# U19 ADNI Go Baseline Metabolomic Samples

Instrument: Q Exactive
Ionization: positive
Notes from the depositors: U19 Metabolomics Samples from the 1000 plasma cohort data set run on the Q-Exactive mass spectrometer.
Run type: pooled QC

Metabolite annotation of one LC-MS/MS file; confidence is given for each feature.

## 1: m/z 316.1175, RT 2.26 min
strong (>30%): 198.0910 [C13H12NO+] 240.1014 [C15H14NO2+] 272.1276 [C16H18NO3+]
medium (5-30%): 199.0944 241.1048 273.1310 316.1175 [C17H18NO5+ precursor]
Identity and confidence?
Best ion formula, uncertain: C17H18NO5+. Confidence 0.52.

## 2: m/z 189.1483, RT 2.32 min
strong (>30%): 71.0497 [C4H7O+] 171.1377 [C10H19O2+]
medium (5-30%): 67.0548 [C5H7+] 69.0705 [C5H9+] 72.0531 79.0548 [C6H7+] 85.0652 [C5H9O+] 93.0702 [C7H9+] 107.0857 [C8H11+] 109.1012 [C8H13+] 135.1168 [C10H15+] 153.1271 [C10H17O+] 172.1410
What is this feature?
Likely formula C10H20O3 ([M+H]+, ion C10H21O3+). Confidence 0.96.
Possible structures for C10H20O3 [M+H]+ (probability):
10-Hydroxydecanoic acid, O=C(O)CCCCCCCCCO: 0.06
2,6-Dimethyl-7-octene-2,3,6-triol, C=CC(C)(O)CCC(O)C(C)(C)O: 0.04
other: 0.90

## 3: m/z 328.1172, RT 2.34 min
strong (>30%): 238.0859 [C15H12NO2+] 282.0756 [C16H12NO4+] 310.1068 [C18H16NO4+] 328.1174 [C18H18NO5+ precursor]
medium (5-30%): 210.0546 [C13H8NO2+] 239.0893 283.0791 284.1276 [C17H18NO3+] 285.1315 311.1102
weak (<5%): 212.1066 [C14H14NO+]
What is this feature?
Likely formula C18H17NO5 ([M+H]+, ion C18H18NO5+). Confidence 0.98.

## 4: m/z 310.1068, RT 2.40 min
strong (>30%): 238.0858 [C15H12NO2+] 310.1068 [C18H16NO4+ precursor]
medium (5-30%): 239.0892 282.0755 [C16H12NO4+]
weak (<5%): 210.0546 [C13H8NO2+] 283.0789
Best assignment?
Best ion formula, uncertain: C18H16NO4+. Confidence 0.58.

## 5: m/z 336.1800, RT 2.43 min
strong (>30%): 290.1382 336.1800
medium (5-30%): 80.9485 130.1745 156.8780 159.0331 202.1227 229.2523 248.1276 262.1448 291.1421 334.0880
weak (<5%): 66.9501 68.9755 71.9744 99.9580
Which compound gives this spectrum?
Unassigned.

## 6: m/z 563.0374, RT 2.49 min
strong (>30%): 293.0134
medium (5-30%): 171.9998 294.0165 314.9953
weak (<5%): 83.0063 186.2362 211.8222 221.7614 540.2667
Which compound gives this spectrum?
Not annotated.

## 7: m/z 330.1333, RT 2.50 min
strong (>30%): 240.1016 [C15H14NO2+] 286.1433 [C17H20NO3+]
medium (5-30%): 241.1050 287.1468 330.1331 [C18H20NO5+ precursor]
Which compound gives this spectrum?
Likely formula C18H19NO5 ([M+H]+, ion C18H20NO5+). Confidence 0.74.

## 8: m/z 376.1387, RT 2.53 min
strong (>30%): 198.0911 [C13H12NO+] 226.0859 [C14H12NO2+] 300.1226 [C17H18NO4+]
medium (5-30%): 199.0943 227.0893 254.0808 [C15H12NO3+] 301.1259 332.1483 [C18H22NO5+]
weak (<5%): 228.1017 [C14H14NO2+] 255.0844
Identity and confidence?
The ion is C19H22NO7+. Confidence 0.99.

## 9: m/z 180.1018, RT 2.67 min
strong (>30%): 180.1017 [C10H14NO2+ precursor]
medium (5-30%): 162.0912 [C10H12NO+]
weak (<5%): 57.0706 [C4H9+] 89.0601 107.0706 108.0810 [C7H10N+] 111.9685 112.9670 129.9791 134.0963 [C9H12N+] 136.1121 [C9H14N+] 139.9631 163.0945 163.1324
Identity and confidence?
Likely formula C10H13NO2 ([M+H]+, ion C10H14NO2+). Confidence 0.94.

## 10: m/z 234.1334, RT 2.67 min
strong (>30%): 155.0701 [C8H11O3+] 173.0807 [C8H13O4+] 217.1069 [C10H17O5+]
medium (5-30%): 89.0603 [C4H9O2+] 101.0600 [C5H9O2+] 111.0443 [C6H7O2+] 129.0547 [C6H9O3+] 218.1102
weak (<5%): 156.0738 174.0843 199.0966 [C10H15O4+]
What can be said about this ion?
The ion is C10H20NO5+. Confidence 1.00.

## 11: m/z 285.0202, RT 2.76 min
strong (>30%): 108.0445 [C6H6NO+] 156.0111 [C6H6NO2S+]
medium (5-30%): 92.0498 [C6H6N+] 157.0146 285.0201 [C10H10ClN4O2S+ precursor]
Identity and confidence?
[M+H]+ of Sulfachloropyridazine (C10H9ClN4O2S); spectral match. Nc1ccc(S(=O)(=O)Nc2ccc(Cl)nn2)cc1 Alternative with the same formula: Sulfaclozine (Nc1ccc(S(=O)(=O)Nc2cncc(Cl)n2)cc1).

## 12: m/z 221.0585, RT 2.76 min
strong (>30%): 186.0898 [C10H10N4+•] 221.0585 [C10H10ClN4+ precursor]
medium (5-30%): 185.0820 [C10H9N4+]
weak (<5%): 108.0684 187.0933
Best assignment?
Likely formula C10H9ClN4 ([M+H]+, ion C10H10ClN4+). Confidence 0.98.
Possible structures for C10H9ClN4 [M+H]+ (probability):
4-N-(6-chloropyridazin-3-yl)benzene-1,4-diamine, Nc1ccc(Nc2ccc(Cl)nn2)cc1: 0.15
4-N-(5-chloropyrimidin-2-yl)benzene-1,4-diamine, Nc1ccc(Nc2ncc(Cl)cn2)cc1: 0.04
Nc1ccc(Nc2nccc(Cl)n2)cc1 (in silico): 0.03
other: 0.78

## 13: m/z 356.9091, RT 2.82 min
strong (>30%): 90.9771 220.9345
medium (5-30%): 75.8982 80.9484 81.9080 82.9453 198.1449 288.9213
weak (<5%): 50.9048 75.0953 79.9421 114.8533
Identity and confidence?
Not annotated.

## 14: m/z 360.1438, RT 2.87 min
strong (>30%): 238.0493 282.0758 [C16H12NO4+] 314.1017 [C17H16NO5+] 328.1172 [C18H18NO5+] 360.1435 [C19H22NO6+ precursor]
medium (5-30%): 90.9771 105.0338 [C7H5O+] 121.9867 163.0750 [C10H11O2+] 170.0598 [C11H8NO+] 214.0860 [C13H12NO2+] 236.0696 239.0532 256.0966 [C15H14NO3+] 283.0796 315.1051 329.1212 342.1325 343.1397
weak (<5%): 214.8817 228.8282 334.1380
Identity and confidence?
Likely formula C19H21NO6 ([M+H]+, ion C19H22NO6+). Confidence 0.97.

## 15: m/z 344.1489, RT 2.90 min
strong (>30%): 266.0807 [C16H12NO3+] 298.1069 [C17H16NO4+] 312.1225 [C18H18NO4+] 344.1487 [C19H22NO5+ precursor]
medium (5-30%): 198.0911 [C13H12NO+] 240.1015 [C15H14NO2+] 267.0842 299.1103 313.1259
weak (<5%): 241.1049
Annotation?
Likely formula C19H21NO5 ([M+H]+, ion C19H22NO5+). Confidence 0.92.

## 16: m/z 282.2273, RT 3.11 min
strong (>30%): 59.0499 [C3H7O+]
medium (5-30%): 57.0342 [C3H5O+] 73.0654 [C4H9O+] 117.0911 [C6H13O2+] 265.2005 [C13H29O5+]
Best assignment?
Likely formula C13H28O5 ([M+NH4]+, ion C13H32NO5+). Class: Organooxygen compounds. Confidence 0.98.
Possible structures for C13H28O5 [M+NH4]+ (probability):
3-[3-[3-(3-methoxypropoxy)propoxy]propoxy]propan-1-ol, COCCCOCCCOCCCOCCCO: 0.10
COCC(C)OCC(C)OCC(C)OCC(C)O: 0.06
other: 0.84

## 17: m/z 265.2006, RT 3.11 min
strong (>30%): 59.0499 [C3H7O+]
medium (5-30%): 57.0342 [C3H5O+] 73.0654 [C4H9O+] 117.0912 [C6H13O2+] 128.9535
weak (<5%): 60.0532
What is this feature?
Likely formula C13H28O5 ([M+H]+, ion C13H29O5+). Confidence 0.99.
Possible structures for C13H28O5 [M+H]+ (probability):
COCC(C)OCC(C)OCC(C)OCC(C)O: 0.09
2-[2-[2-(2-methoxypropoxy)propoxy]propoxy]propan-1-ol, COC(C)COC(C)COC(C)COC(C)CO: 0.08
other: 0.83

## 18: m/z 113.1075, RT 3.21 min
strong (>30%): 70.0657 [C4H8N+] 72.0814 [C4H10N+] 96.0811 [C6H10N+] 113.1075 [C6H13N2+ precursor]
medium (5-30%): 56.0502 [C3H6N+] 58.0658 [C3H8N+] 68.0501 [C4H6N+] 71.0297 72.9377 79.0548 80.0348 81.0578 85.0764 [C4H9N2+] 86.0604 90.9480 97.0844
weak (<5%): 69.0705 [C5H9+] 71.0691
Which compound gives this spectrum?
The ion is C6H13N2+. Confidence 1.00.

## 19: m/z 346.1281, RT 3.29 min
strong (>30%): 300.0862 [C16H14NO5+] 318.0968 [C16H16NO6+]
medium (5-30%): 80.9484 90.9771 301.0897 319.1004
What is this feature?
Likely formula C18H19NO6 ([M+H]+, ion C18H20NO6+). Confidence 0.95.

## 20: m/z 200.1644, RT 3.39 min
strong (>30%): 67.0549 [C5H7+] 81.0704 [C6H9+] 85.0653 [C5H9O+] 95.0859 [C7H11+] 131.9742 147.1167 [C11H15+] 165.1272 [C11H17O+]
medium (5-30%): 69.0705 [C5H9+] 71.0498 [C4H7O+] 97.0652 [C6H9O+] 99.0808 [C6H11O+] 105.0702 [C8H9+] 119.0856 [C9H11+] 121.1013 [C9H13+] 123.1170 [C9H15+] 128.1433 128.9507 132.9694 146.9613 149.9849 158.9611 183.1378 [C11H19O2+]
What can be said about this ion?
The ion is C11H22NO2+. Confidence 0.96.

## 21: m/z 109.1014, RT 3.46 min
strong (>30%): 67.0549 [C5H7+] 81.0704 [C6H9+] 87.0045 109.1014 [C8H13+ precursor]
medium (5-30%): 55.0550 [C4H7+] 65.0392 [C5H5+] 68.0583 69.0705 [C5H9+] 77.9994 79.0549 [C6H7+] 86.0069 88.0048 91.0547 94.0416 96.0097 100.0247 105.0036 107.0493
weak (<5%): 82.0140 82.8951
Annotation?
The ion is C8H13+. May be an in-source fragment. Confidence 0.95.

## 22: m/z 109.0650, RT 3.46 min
strong (>30%): 67.0549 [C5H7+] 87.0045 109.0650 [C7H9O+ precursor]
medium (5-30%): 79.0547 [C6H7+] 81.0704 [C6H9+] 91.0546 [C7H7+] 94.0417 [C6H6O+•] 100.0247 105.0035 107.0491
weak (<5%): 52.9538 55.0550 [C4H7+] 68.0583 77.9994 86.0069 96.0098
Which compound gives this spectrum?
The ion is C7H9O+. Confidence 1.00.
Possible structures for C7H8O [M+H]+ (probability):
Benzyl alcohol, OCc1ccccc1: 0.06
2-propenylfuran, CC=Cc1ccco1: 0.04
other: 0.90

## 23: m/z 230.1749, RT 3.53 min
strong (>30%): 212.1642 [C12H22NO2+]
medium (5-30%): 67.0549 [C5H7+] 81.0704 [C6H9+] 83.0860 [C6H11+] 95.0859 [C7H11+] 97.0652 [C6H9O+] 107.0860 [C8H11+] 121.1013 [C9H13+] 135.1170 [C10H15+] 149.1324 [C11H17+] 166.1587 [C11H20N+] 167.1430 [C11H19O+] 177.1272 [C12H17O+] 184.1693 [C11H22NO+] 194.1537 [C12H20NO+] 195.1381 [C12H19O2+] 213.1674
weak (<5%): 69.0704 [C5H9+] 91.8871 109.1014 [C8H13+] 159.1162 [C12H15+] 167.1622
Identity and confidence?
Likely formula C12H23NO3 ([M+H]+, ion C12H24NO3+). Confidence 0.95.
Possible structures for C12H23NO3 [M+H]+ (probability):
12-amino-12-oxododecanoic acid, NC(=O)CCCCCCCCCCC(=O)O (in silico): 0.21
other: 0.79

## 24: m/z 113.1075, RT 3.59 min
strong (>30%): 70.0658 [C4H8N+] 96.0811 [C6H10N+] 113.1075 [C6H13N2+ precursor]
medium (5-30%): 58.0659 [C3H8N+] 68.0501 [C4H6N+] 71.0297 71.0691 72.0814 [C4H10N+] 72.9378 85.0765 [C4H9N2+] 97.0845
weak (<5%): 69.0454 [C3H5N2+] 79.0547 90.9481 96.0447
Which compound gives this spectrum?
The ion is C6H13N2+. Confidence 1.00.

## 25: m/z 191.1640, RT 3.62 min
strong (>30%): 59.0499 [C3H7O+] 128.0192
medium (5-30%): 57.0706 [C4H9+] 100.0247 110.0089 129.0201
weak (<5%): 60.0532 146.0294 151.0352
What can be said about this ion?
Likely formula C10H22O3 ([M+H]+, ion C10H23O3+). Confidence 0.92.
Possible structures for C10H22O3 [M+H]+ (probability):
1-(1-butoxypropan-2-yloxy)propan-2-ol, CCCCOCC(C)OCC(C)O: 0.27
2-(2-butoxypropoxy)propan-1-ol, CCCCOC(C)COC(C)CO: 0.05
3-(3-butoxypropoxy)propan-1-ol, CCCCOCCCOCCCO (in silico): 0.03
1-(2-butoxypropoxy)propan-2-ol, CCCCOC(C)COCC(C)O: 0.03
other: 0.62
